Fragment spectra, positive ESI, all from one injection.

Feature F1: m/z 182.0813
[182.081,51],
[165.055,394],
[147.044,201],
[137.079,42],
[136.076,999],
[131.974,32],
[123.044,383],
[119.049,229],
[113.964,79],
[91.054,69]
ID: Putatively Tyrosine (C9H11NO3, [M+H]+): NC(Cc1ccc(O)cc1)C(=O)O. RT 0.3 min.
Annotated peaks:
  m/z 91.054 C7H7+
  m/z 119.049 C8H7O+
  m/z 123.044 C7H7O2+
  m/z 136.076 C8H10NO+
  m/z 147.044 C9H7O2+
  m/z 165.055 C9H9O3+
  m/z 182.081 C9H12NO3+ (precursor)

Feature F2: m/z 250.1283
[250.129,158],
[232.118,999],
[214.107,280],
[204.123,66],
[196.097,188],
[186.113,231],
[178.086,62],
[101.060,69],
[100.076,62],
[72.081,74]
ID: C10H20NO6+; most likely C10H19NO6 as [M+H]+. No structure assigned. RT 0.3 min.
Annotated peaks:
  m/z 72.081 C4H10N+
  m/z 100.076 C5H10NO+
  m/z 101.060 C5H9O2+
  m/z 178.086 C10H12NO2+
  m/z 186.113 C9H16NO3+
  m/z 196.097 C10H14NO3+
  m/z 204.123 C9H18NO4+
  m/z 214.107 C10H16NO4+
  m/z 232.118 C10H18NO5+
  m/z 250.129 C10H20NO6+ (precursor)
Ranked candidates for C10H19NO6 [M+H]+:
  CC(C)C(NCC1(O)OCC(O)C1O)C(=O)O (in silico): 0.12
  CC(C)C(NCC(=O)C(O)C(O)CO)C(=O)O: 0.08
  none of these: 0.80

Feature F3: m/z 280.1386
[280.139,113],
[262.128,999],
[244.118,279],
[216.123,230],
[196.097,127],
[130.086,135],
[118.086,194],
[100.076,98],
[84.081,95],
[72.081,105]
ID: C11H22NO7+; most likely C11H21NO7 as [M+H]+. No structure assigned. RT 0.3 min.
Annotated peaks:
  m/z 72.081 C4H10N+
  m/z 84.081 C5H10N+
  m/z 100.076 C5H10NO+
  m/z 118.086 C5H12NO2+
  m/z 130.086 C6H12NO2+
  m/z 196.097 C10H14NO3+
  m/z 216.123 C10H18NO4+
  m/z 244.118 C11H18NO5+
  m/z 262.128 C11H20NO6+
  m/z 280.139 C11H22NO7+ (precursor)
Ranked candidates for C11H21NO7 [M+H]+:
  N-(1-Deoxy-1-fructosyl)valine, CC(C)C(NCC1(O)OC(CO)C(O)C1O)C(=O)O: 0.15
  CC(C)C(NCC(=O)C(O)C(O)C(O)CO)C(=O)O: 0.08
  N-(1-deoxy-fructopyranos-1-yl)-valine betaine, CC(C)C(NCC1(O)OCC(O)C(O)C1O)C(=O)O: 0.07
  none of these: 0.70

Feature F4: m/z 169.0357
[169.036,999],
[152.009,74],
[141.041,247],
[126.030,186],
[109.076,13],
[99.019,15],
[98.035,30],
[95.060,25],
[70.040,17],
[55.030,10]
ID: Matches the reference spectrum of Uric acid. Formula C5H4N4O3, ion [M+H]+, structure O=c1[nH]c(=O)c2[nH]c(=O)[nH]c2[nH]1. RT 0.4 min.
Annotated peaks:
  m/z 98.035 C3H4N3O+
  m/z 99.019 C3H3N2O2+
  m/z 126.030 C4H4N3O2+
  m/z 141.041 C4H5N4O2+
  m/z 169.036 C5H5N4O3+ (precursor)

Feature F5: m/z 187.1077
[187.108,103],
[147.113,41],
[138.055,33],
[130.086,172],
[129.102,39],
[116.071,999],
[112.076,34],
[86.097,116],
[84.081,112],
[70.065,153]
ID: The ion is C8H15N2O3+. Likely class: Carboxylic acids and derivatives. RT 0.4 min.
Annotated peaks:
  m/z 70.065 C4H8N+
  m/z 84.081 C5H10N+
  m/z 86.097 C5H12N+
  m/z 116.071 C5H10NO2+
  m/z 130.086 C6H12NO2+
  m/z 187.108 C8H15N2O3+ (precursor)

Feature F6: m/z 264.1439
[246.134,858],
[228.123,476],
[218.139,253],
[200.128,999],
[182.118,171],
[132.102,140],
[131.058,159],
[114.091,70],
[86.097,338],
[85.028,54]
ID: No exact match. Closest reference: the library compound, CC(C)CC(NC(C=O)C(O)C(O)C(O)CO)C(=O)O ([M+H]+ 294.1547), shifted by -30.0106 (-CH2O). So [M+H]+ of C11H21NO6. The link is tentative. RT 0.4 min.
Annotated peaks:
  m/z 85.028 C4H5O2+
  m/z 86.097 C5H12N+
  m/z 132.102 C6H14NO2+
  m/z 182.118 C10H16NO2+
  m/z 200.128 C10H18NO3+
  m/z 218.139 C10H20NO4+
  m/z 228.123 C11H18NO4+
  m/z 246.134 C11H20NO5+

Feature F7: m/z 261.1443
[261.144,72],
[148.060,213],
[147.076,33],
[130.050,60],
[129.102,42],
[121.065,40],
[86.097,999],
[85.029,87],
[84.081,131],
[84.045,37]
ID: [M+H]+, C11H20N2O5, CC(C)CC(N)C(=O)NC(CCC(=O)O)C(=O)O, Leu-Glu [level 2] No standard was run, so an isomer is possible. RT 0.4 min.
Annotated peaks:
  m/z 84.045 C4H6NO+
  m/z 84.081 C5H10N+
  m/z 85.029 C4H5O2+
  m/z 86.097 C5H12N+
  m/z 129.102 C6H13N2O+
  m/z 130.050 C5H8NO3+
  m/z 147.076 C5H11N2O3+
  m/z 148.060 C5H10NO4+
  m/z 261.144 C11H21N2O5+ (precursor)

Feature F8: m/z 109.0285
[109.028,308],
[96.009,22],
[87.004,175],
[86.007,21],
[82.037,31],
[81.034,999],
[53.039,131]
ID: The ion is C6H5O2+. RT 0.4 min.
Annotated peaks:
  m/z 53.039 C4H5+
  m/z 81.034 C5H5O+
  m/z 109.028 C6H5O2+ (precursor)
Ranked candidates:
  1,4-benzoquinone, O=C1C=CC(=O)C=C1 as [M+H]+: 0.27
  5-Hydroxymethyl-2-furancarboxaldehyde, O=Cc1ccc(CO)o1 as [M+H-H2O]+: 0.10
  1,2-Benzoquinone, O=C1C=CC=CC1=O as [M+H]+: 0.06
  none of these: 0.57

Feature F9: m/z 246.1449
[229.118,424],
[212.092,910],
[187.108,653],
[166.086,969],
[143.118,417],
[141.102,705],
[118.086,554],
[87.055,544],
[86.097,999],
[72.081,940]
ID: The ion is C10H20N3O4+. Likely class: Carboxylic acids and derivatives. RT 0.5 min.
Annotated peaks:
  m/z 72.081 C4H10N+
  m/z 86.097 C5H12N+
  m/z 87.055 C3H7N2O+
  m/z 118.086 C5H12NO2+
  m/z 141.102 C7H13N2O+
  m/z 143.118 C7H15N2O+
  m/z 166.086 C9H12NO2+
  m/z 187.108 C8H15N2O3+
  m/z 229.118 C10H17N2O4+

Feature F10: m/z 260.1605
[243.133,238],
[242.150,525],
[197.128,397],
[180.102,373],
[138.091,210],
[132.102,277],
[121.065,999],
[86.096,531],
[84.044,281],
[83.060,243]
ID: C11H22N3O4+; most likely C11H21N3O4 as [M+H]+. No structure assigned. Likely class: Carboxylic acids and derivatives. RT 0.5 min.
Annotated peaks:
  m/z 83.060 C4H7N2+
  m/z 84.044 C4H6NO+
  m/z 86.096 C5H12N+
  m/z 121.065 C8H9O+
  m/z 132.102 C6H14NO2+
  m/z 138.091 C8H12NO+
  m/z 180.102 C10H14NO2+
  m/z 197.128 C10H17N2O2+
  m/z 242.150 C11H20N3O3+
  m/z 243.133 C11H19N2O4+
Ranked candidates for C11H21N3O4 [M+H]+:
  Gln-Ile, CCC(C)C(NC(=O)C(N)CCC(N)=O)C(=O)O: 0.07
  Gln-Leu, CC(C)CC(NC(=O)C(N)CCC(N)=O)C(=O)O: 0.04
  none of these: 0.89

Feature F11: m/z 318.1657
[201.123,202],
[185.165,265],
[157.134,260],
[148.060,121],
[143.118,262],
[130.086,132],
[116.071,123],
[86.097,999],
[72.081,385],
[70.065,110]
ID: C13H24N3O6+; most likely C13H23N3O6 as [M+H]+. No structure assigned. RT 0.5 min.
Annotated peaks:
  m/z 70.065 C4H8N+
  m/z 72.081 C4H10N+
  m/z 86.097 C5H12N+
  m/z 116.071 C5H10NO2+
  m/z 130.086 C6H12NO2+
  m/z 143.118 C7H15N2O+
  m/z 148.060 C5H10NO4+
  m/z 157.134 C8H17N2O+
  m/z 185.165 C10H21N2O+
  m/z 201.123 C9H17N2O3+

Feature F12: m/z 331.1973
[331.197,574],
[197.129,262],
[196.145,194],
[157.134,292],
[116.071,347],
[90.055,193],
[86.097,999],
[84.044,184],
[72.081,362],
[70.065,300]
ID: C14H27N4O5+; most likely C14H26N4O5 as [M+H]+. No structure assigned. RT 0.5 min.
Annotated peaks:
  m/z 70.065 C4H8N+
  m/z 72.081 C4H10N+
  m/z 84.044 C4H6NO+
  m/z 86.097 C5H12N+
  m/z 90.055 C3H8NO2+
  m/z 116.071 C5H10NO2+
  m/z 157.134 C8H17N2O+
  m/z 196.145 C10H18N3O+
  m/z 197.129 C10H17N2O2+
  m/z 331.197 C14H27N4O5+ (precursor)
Ranked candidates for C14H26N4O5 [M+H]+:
  Leu-Gln-Ala, CC(C)CC(N)C(=O)NC(CCC(N)=O)C(=O)NC(C)C(=O)O: 0.16
  Ile-Gln-Ala, CCC(C)C(N)C(=O)NC(CCC(N)=O)C(=O)NC(C)C(=O)O: 0.06
  none of these: 0.78

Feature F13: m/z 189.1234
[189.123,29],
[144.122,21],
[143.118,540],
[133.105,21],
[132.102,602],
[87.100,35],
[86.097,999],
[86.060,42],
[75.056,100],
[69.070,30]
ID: The ion is C8H17N2O3+. Likely class: Carboxylic acids and derivatives. RT 0.6 min.
Annotated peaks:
  m/z 75.056 C2H7N2O+
  m/z 86.060 C4H8NO+
  m/z 86.097 C5H12N+
  m/z 132.102 C6H14NO2+
  m/z 143.118 C7H15N2O+
  m/z 189.123 C8H17N2O3+ (precursor)

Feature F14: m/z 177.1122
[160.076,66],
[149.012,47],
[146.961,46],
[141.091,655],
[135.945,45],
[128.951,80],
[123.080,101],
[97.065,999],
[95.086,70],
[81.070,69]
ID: C8H17O4+; most likely C8H16O4 as [M+H]+. No structure assigned. RT 0.6 min.
Annotated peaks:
  m/z 81.070 C6H9+
  m/z 95.086 C7H11+
  m/z 97.065 C6H9O+
  m/z 123.080 C8H11O+
  m/z 141.091 C8H13O2+
Ranked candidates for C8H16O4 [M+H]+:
  CC(O)C1(O)CCC(O)OC1C (in silico): 0.18
  2,3-Dihydropyrenophorolic acid, CC(O)CCC(O)CCC(=O)O: 0.04
  none of these: 0.78

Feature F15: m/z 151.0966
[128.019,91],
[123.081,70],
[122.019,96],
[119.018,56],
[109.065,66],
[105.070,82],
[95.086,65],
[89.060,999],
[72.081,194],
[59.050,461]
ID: C6H15O4+; most likely C6H14O4 as [M+H]+. No structure assigned. RT 0.7 min.
Annotated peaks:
  m/z 59.050 C3H7O+
  m/z 89.060 C4H9O2+
Ranked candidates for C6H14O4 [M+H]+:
  Triethylene glycol, OCCOCCOCCO: 0.13
  none of these: 0.87

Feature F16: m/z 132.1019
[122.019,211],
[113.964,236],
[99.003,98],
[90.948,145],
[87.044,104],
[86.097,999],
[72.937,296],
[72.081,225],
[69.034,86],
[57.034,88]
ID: C6H14NO2+; most likely C6H13NO2 as [M+H]+. No structure assigned. Likely class: Carboxylic acids and derivatives. RT 0.7 min.
Annotated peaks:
  m/z 57.034 C3H5O+
  m/z 69.034 C4H5O+
  m/z 72.081 C4H10N+
  m/z 86.097 C5H12N+
  m/z 87.044 C4H7O2+
Ranked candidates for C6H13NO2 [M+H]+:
  Leucine, CC(C)CC(N)C(=O)O: 0.17
  Isoleucine, CCC(C)C(N)C(=O)O: 0.12
  Norleucine, CCCCC(N)C(=O)O: 0.05
  none of these: 0.66

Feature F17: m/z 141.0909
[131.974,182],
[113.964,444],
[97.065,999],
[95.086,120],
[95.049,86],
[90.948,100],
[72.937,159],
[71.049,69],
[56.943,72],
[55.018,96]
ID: The ion is C8H13O2+. RT 0.7 min.
Annotated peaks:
  m/z 55.018 C3H3O+
  m/z 71.049 C4H7O+
  m/z 95.049 C6H7O+
  m/z 95.086 C7H11+
  m/z 97.065 C6H9O+
Ranked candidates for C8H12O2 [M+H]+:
  ethenyl hex-2-enoate, C=COC(=O)C=CCCC: 0.23
  6-ethenoxyhex-1-en-3-one, C=COCCCC(=O)C=C: 0.07
  CCCC=CC(=O)CC=O (in silico): 0.05
  5-oxooct-6-enal, CC=CC(=O)CCCC=O: 0.04
  ethenyl 4-methylpent-2-enoate, C=COC(=O)C=CC(C)C: 0.04
  none of these: 0.57

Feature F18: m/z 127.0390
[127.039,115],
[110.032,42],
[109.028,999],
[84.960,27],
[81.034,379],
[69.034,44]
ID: The ion is C6H7O3+. RT 0.8 min.
Annotated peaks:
  m/z 69.034 C4H5O+
  m/z 81.034 C5H5O+
  m/z 109.028 C6H5O2+
  m/z 127.039 C6H7O3+ (precursor)

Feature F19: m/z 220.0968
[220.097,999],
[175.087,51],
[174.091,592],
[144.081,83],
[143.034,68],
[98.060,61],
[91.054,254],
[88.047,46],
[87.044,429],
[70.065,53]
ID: The ion is C12H14NO3+. RT 0.9 min.
Annotated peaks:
  m/z 70.065 C4H8N+
  m/z 87.044 C4H7O2+
  m/z 91.054 C7H7+
  m/z 98.060 C5H8NO+
  m/z 144.081 C10H10N+
  m/z 174.091 C11H12NO+
  m/z 220.097 C12H14NO3+ (precursor)

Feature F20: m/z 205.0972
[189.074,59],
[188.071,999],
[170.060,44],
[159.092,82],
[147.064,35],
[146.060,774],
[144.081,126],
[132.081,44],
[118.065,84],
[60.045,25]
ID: Tryptophan, C11H12N2O2, [M+H]+, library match (level 2). SMILES NC(Cc1c[nH]c2ccccc12)C(=O)O Ambiguous: O=C(O)CNCc1c[nH]c2ccccc12 fits too. RT 0.9 min.
Annotated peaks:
  m/z 118.065 C8H8N+
  m/z 132.081 C9H10N+
  m/z 144.081 C10H10N+
  m/z 146.060 C9H8NO+
  m/z 159.092 C10H11N2+
  m/z 170.060 C11H8NO+
  m/z 188.071 C11H10NO2+

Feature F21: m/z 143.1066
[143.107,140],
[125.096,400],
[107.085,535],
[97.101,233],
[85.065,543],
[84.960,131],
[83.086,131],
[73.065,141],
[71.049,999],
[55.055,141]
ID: C8H15O2+; most likely C8H14O2 as [M+H]+. No structure assigned. RT 0.9 min.
Annotated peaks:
  m/z 55.055 C4H7+
  m/z 71.049 C4H7O+
  m/z 73.065 C4H9O+
  m/z 83.086 C6H11+
  m/z 85.065 C5H9O+
  m/z 97.101 C7H13+
  m/z 107.085 C8H11+
  m/z 125.096 C8H13O+
  m/z 143.107 C8H15O2+ (precursor)

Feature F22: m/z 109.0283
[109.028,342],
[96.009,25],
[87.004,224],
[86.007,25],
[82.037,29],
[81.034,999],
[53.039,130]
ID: The ion is C6H5O2+. RT 1.0 min.
Annotated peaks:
  m/z 53.039 C4H5+
  m/z 81.034 C5H5O+
  m/z 109.028 C6H5O2+ (precursor)
Ranked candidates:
  1,4-benzoquinone, O=C1C=CC(=O)C=C1 as [M+H]+: 0.27
  5-Hydroxymethyl-2-furancarboxaldehyde, O=Cc1ccc(CO)o1 as [M+H-H2O]+: 0.10
  1,2-Benzoquinone, O=C1C=CC=CC1=O as [M+H]+: 0.06
  none of these: 0.57

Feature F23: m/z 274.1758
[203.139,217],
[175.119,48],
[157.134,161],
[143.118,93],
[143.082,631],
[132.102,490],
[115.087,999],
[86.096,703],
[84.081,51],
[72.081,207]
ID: C12H24N3O4+; most likely C12H23N3O4 as [M+H]+. No structure assigned. RT 1.0 min.
Annotated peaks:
  m/z 72.081 C4H10N+
  m/z 84.081 C5H10N+
  m/z 86.096 C5H12N+
  m/z 115.087 C5H11N2O+
  m/z 132.102 C6H14NO2+
  m/z 143.082 C6H11N2O2+
  m/z 143.118 C7H15N2O+
  m/z 157.134 C8H17N2O+
  m/z 203.139 C9H19N2O3+

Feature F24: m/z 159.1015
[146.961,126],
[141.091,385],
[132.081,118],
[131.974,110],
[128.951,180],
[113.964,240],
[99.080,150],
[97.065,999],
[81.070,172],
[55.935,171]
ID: C8H15O3+; most likely C8H14O3 as [M+H]+. No structure assigned. RT 1.0 min.
Annotated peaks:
  m/z 81.070 C6H9+
  m/z 97.065 C6H9O+
  m/z 99.080 C6H11O+
  m/z 141.091 C8H13O2+

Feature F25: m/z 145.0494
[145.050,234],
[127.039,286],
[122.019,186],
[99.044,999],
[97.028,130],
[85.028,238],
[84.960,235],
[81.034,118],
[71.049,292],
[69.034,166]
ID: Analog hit: Monomethyl glutaric acid | COC(=O)CCCC(=O)O | [M+H-H2O]+ | delta +15.9949 | +O. Ion formula C6H9O4+. Reads as an extra oxygen (hydroxylated or oxidized form). The scaffold is a hypothesis. RT 1.0 min.
Annotated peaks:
  m/z 69.034 C4H5O+
  m/z 71.049 C4H7O+
  m/z 81.034 C5H5O+
  m/z 85.028 C4H5O2+
  m/z 97.028 C5H5O2+
  m/z 99.044 C5H7O2+
  m/z 127.039 C6H7O3+
  m/z 145.050 C6H9O4+ (precursor)

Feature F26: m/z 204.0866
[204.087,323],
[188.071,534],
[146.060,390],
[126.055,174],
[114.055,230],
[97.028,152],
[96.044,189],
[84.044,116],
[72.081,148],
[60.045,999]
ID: The ion is C8H14NO5+. May be an in-source fragment. RT 1.0 min.
Annotated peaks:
  m/z 60.045 C2H6NO+
  m/z 72.081 C4H10N+
  m/z 84.044 C4H6NO+
  m/z 96.044 C5H6NO+
  m/z 97.028 C5H5O2+
  m/z 114.055 C5H8NO2+
  m/z 126.055 C6H8NO2+
  m/z 204.087 C8H14NO5+ (precursor)

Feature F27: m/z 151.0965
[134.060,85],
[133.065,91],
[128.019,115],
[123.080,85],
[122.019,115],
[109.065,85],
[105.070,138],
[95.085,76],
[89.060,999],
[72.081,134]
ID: C6H15O4+; most likely C6H14O4 as [M+H]+. No structure assigned. RT 1.1 min.
Annotated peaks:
  m/z 89.060 C4H9O2+
Ranked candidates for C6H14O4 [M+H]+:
  Triethylene glycol, OCCOCCOCCO: 0.13
  none of these: 0.87

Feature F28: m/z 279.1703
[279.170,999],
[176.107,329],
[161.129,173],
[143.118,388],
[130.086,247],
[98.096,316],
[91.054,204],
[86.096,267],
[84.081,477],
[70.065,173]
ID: C15H23N2O3+; most likely C15H22N2O3 as [M+H]+. No structure assigned. RT 1.2 min.
Annotated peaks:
  m/z 70.065 C4H8N+
  m/z 84.081 C5H10N+
  m/z 86.096 C5H12N+
  m/z 91.054 C7H7+
  m/z 98.096 C6H12N+
  m/z 130.086 C6H12NO2+
  m/z 143.118 C7H15N2O+
  m/z 161.129 C7H17N2O2+
  m/z 176.107 C11H14NO+
  m/z 279.170 C15H23N2O3+ (precursor)

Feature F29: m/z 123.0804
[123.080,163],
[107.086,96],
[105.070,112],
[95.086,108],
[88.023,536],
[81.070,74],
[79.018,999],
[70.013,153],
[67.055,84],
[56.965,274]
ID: C8H11O+; most likely C8H10O as [M+H]+. No structure assigned. RT 1.2 min.
Annotated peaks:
  m/z 67.055 C5H7+
  m/z 79.018 C5H3O+
  m/z 81.070 C6H9+
  m/z 95.086 C7H11+
  m/z 105.070 C8H9+
  m/z 123.080 C8H11O+ (precursor)

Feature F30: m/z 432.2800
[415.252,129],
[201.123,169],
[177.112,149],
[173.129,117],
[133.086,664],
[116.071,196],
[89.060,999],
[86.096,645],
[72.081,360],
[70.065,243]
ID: The ion is C18H42NO10+. Likely class: Organooxygen compounds. RT 1.3 min.
Annotated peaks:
  m/z 89.060 C4H9O2+
  m/z 133.086 C6H13O3+
  m/z 177.112 C8H17O4+
  m/z 415.252 C18H39O10+

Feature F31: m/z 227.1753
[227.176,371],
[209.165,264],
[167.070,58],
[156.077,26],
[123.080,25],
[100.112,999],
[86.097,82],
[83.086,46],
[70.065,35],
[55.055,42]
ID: The ion is C12H23N2O2+. RT 1.3 min.
Annotated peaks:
  m/z 55.055 C4H7+
  m/z 83.086 C6H11+
  m/z 86.097 C5H12N+
  m/z 100.112 C6H14N+
  m/z 209.165 C12H21N2O+
  m/z 227.176 C12H23N2O2+ (precursor)

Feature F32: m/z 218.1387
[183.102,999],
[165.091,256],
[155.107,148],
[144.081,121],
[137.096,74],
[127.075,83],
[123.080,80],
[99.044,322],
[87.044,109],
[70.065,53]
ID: The ion is C10H20NO4+. RT 1.4 min.
Annotated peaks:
  m/z 87.044 C4H7O2+
  m/z 99.044 C5H7O2+
  m/z 123.080 C8H11O+
  m/z 127.075 C7H11O2+
  m/z 137.096 C9H13O+
  m/z 155.107 C9H15O2+
  m/z 165.091 C10H13O2+
  m/z 183.102 C10H15O3+

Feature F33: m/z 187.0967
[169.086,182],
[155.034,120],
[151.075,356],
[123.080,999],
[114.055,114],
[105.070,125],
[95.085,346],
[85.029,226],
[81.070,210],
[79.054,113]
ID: The ion is C9H15O4+. RT 1.4 min.
Annotated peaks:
  m/z 79.054 C6H7+
  m/z 81.070 C6H9+
  m/z 85.029 C4H5O2+
  m/z 95.085 C7H11+
  m/z 105.070 C8H9+
  m/z 123.080 C8H11O+
  m/z 151.075 C9H11O2+
  m/z 169.086 C9H13O3+

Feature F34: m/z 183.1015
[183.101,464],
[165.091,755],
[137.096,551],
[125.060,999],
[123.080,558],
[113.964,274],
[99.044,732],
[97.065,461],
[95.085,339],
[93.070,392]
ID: The ion is C10H15O3+. RT 1.5 min.
Annotated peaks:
  m/z 93.070 C7H9+
  m/z 95.085 C7H11+
  m/z 97.065 C6H9O+
  m/z 99.044 C5H7O2+
  m/z 123.080 C8H11O+
  m/z 125.060 C7H9O2+
  m/z 137.096 C9H13O+
  m/z 165.091 C10H13O2+
  m/z 183.101 C10H15O3+ (precursor)

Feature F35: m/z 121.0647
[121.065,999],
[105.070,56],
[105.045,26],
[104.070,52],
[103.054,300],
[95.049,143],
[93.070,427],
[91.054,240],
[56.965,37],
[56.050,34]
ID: The ion is C8H9O+. RT 1.5 min.
Annotated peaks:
  m/z 91.054 C7H7+
  m/z 93.070 C7H9+
  m/z 95.049 C6H7O+
  m/z 103.054 C8H7+
  m/z 121.065 C8H9O+ (precursor)

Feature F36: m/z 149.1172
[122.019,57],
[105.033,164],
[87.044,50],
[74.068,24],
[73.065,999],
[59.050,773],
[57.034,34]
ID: C7H17O3+; most likely C7H16O3 as [M+H]+. No structure assigned. Likely class: Organooxygen compounds. RT 1.5 min.
Annotated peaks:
  m/z 59.050 C3H7O+
  m/z 73.065 C4H9O+
  m/z 87.044 C4H7O2+

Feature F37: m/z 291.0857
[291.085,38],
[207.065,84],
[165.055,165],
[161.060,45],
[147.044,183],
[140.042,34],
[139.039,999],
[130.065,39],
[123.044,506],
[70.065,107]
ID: Neutral formula C15H14O6 ([M+H]+); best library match epicatechin, SMILES Oc1cc(O)c2c(c1)OC(c1ccc(O)c(O)c1)C(O)C2. The isomer 3`,4,4`,5,7-Pentahydroxyflavan (Oc1cc(O)c2c(c1)OC(c1ccc(O)c(O)c1)CC2O) fits about as well. (Phenylpropanoids and polyketides > Flavonoids). RT 1.5 min.
Annotated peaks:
  m/z 123.044 C7H7O2+
  m/z 139.039 C7H7O3+
  m/z 147.044 C9H7O2+
  m/z 161.060 C10H9O2+
  m/z 165.055 C9H9O3+
  m/z 207.065 C11H11O4+
  m/z 291.085 C15H15O6+ (precursor)

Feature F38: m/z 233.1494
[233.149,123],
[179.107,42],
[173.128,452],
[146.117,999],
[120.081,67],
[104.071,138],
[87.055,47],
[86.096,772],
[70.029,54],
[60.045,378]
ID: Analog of Ser-Ile (CCC(C)C(NC(=O)C(N)CO)C(=O)O); mass difference +14.0157, +CH2. Likely C10H20N2O4, observed as [M+H]+. Likely change: one more CH2 (methylated form or homolog). The link is tentative. RT 1.5 min.
Annotated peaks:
  m/z 60.045 C2H6NO+
  m/z 86.096 C5H12N+
  m/z 87.055 C3H7N2O+
  m/z 146.117 C7H16NO2+
  m/z 173.128 C8H17N2O2+
  m/z 233.149 C10H21N2O4+ (precursor)

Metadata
Source given for the study: environmental samples
Instrument: Q Exactive
Preparation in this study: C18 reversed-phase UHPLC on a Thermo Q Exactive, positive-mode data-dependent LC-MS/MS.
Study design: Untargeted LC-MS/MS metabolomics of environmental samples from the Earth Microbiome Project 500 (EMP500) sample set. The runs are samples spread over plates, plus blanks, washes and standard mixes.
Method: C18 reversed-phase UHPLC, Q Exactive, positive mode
Title: EMP 500 Metabolomics
